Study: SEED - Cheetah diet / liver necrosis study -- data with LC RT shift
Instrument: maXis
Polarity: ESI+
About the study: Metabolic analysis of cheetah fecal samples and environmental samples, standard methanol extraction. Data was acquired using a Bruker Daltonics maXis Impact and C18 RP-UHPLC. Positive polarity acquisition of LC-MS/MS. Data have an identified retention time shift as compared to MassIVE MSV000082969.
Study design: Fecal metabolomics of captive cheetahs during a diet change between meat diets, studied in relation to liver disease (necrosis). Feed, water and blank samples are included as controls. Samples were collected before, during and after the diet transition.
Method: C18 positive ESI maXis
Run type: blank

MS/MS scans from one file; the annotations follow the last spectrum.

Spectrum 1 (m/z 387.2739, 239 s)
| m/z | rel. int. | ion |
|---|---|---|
| 178.1183 | 20 |  |
| 196.1342 | 6 | C11H18NO2+ |
| 205.1313 | 100 | C10H18N2NaO+ |
| 206.1315 | 13 |  |
| 223.1395 | 6 |  |
| 233.0511 | 5 |  |
Spectrum 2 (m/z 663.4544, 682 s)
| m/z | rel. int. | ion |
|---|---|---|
| 123.0412 | 4 |  |
| 158.9639 | 6 |  |
| 162.9960 | 3 |  |
| 173.0252 | 3 |  |
| 197.0787 | 5 |  |
| 226.9550 | 4 |  |
| 251.1263 | 3 |  |
| 271.1042 | 2 |  |
| 311.1557 | 3 |  |
| 311.2950 | 3 |  |
| 363.1708 | 2 |  |
| 383.1395 | 14 | C22H24O4P+ |
| 384.1420 | 3 |  |
| 439.2015 | 26 | C26H32O4P+ |
| 440.2141 | 10 |  |
| 441.2129 | 4 |  |
| 495.2675 | 100 | C30H40O4P+ |
| 496.2683 | 24 |  |
| 497.2663 | 6 |  |
| 551.3285 | 70 | C34H48O4P+ |
| 552.3308 | 25 |  |
| 553.3359 | 8 |  |
| 607.3934 | 35 | C38H56O4P+ loss of C4H8 |
| 608.4035 | 15 |  |
| 609.3927 | 4 |  |
| 663.4481 | 14 | C42H64O4P+ precursor |
Spectrum 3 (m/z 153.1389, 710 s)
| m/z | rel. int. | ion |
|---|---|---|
| 96.0816 | 10 | C6H10N+ loss of C3H7N |
| 97.0792 | 5 |  |
| 111.0915 | 15 | C6H11N2+ loss of C3H6 |
| 125.1075 | 5 | C7H13N2+ loss of C2H4 |
| 153.1394 | 100 | C9H17N2+ precursor |
Spectrum 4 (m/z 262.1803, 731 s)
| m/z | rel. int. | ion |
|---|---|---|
| 105.0696 | 5 | C8H9+ |
| 107.0478 | 5 |  |
| 119.0475 | 4 |  |
| 119.0871 | 7 |  |
| 121.0650 | 6 | C8H9O+ |
| 123.0441 | 6 | C7H7O2+ |
| 133.0646 | 10 | C9H9O+ |
| 133.0999 | 3 |  |
| 146.0732 | 5 | C10H10O+• |
| 147.0802 | 17 | C10H11O+ |
| 149.0597 | 9 | C9H9O2+ |
| 161.0604 | 4 | C10H9O2+ |
| 161.0960 | 24 | C11H13O+ |
| 162.1006 | 5 |  |
| 164.0712 | 5 | C9H10NO2+ loss of C7H14 |
| 164.1078 | 15 | C10H14NO+ loss of C6H10O |
| 165.0893 | 5 |  |
| 165.1123 | 4 |  |
| 179.1062 | 7 | C11H15O2+ loss of C5H9N |
| 189.0908 | 27 | C12H13O2+ loss of C4H11N |
| 190.0906 | 5 |  |
| 205.1215 | 7 | C13H17O2+ loss of C3H7N |
| 206.1177 | 14 | C12H16NO2+ loss of C4H8 |
| 219.1266 | 5 |  |
| 220.1688 | 11 | C14H22NO+ loss of C2H2O |
| 245.1542 | 11 | C16H21O2+ loss of NH3 |
| 246.1577 | 5 |  |
| 262.1802 | 100 | C16H24NO2+ precursor |

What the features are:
1 (387.2739): Composition C20H36N4NaO2+; not identified further. Estimated probability 0.98.
2 (663.4544): Putatively Tris(2,4-di-tert-butylphenyl)phosphate (C42H63O4P, [M+H]+): CC(C)(C)c1ccc(OP(=O)(Oc2ccc(C(C)(C)C)cc2C(C)(C)C)Oc2ccc(C(C)(C)C)cc2C(C)(C)C)c(C(C)(C)C)c1
3 (153.1389): Composition C9H17N2+; not identified further.
4 (262.1803): Composition C16H24NO2+; not identified further.
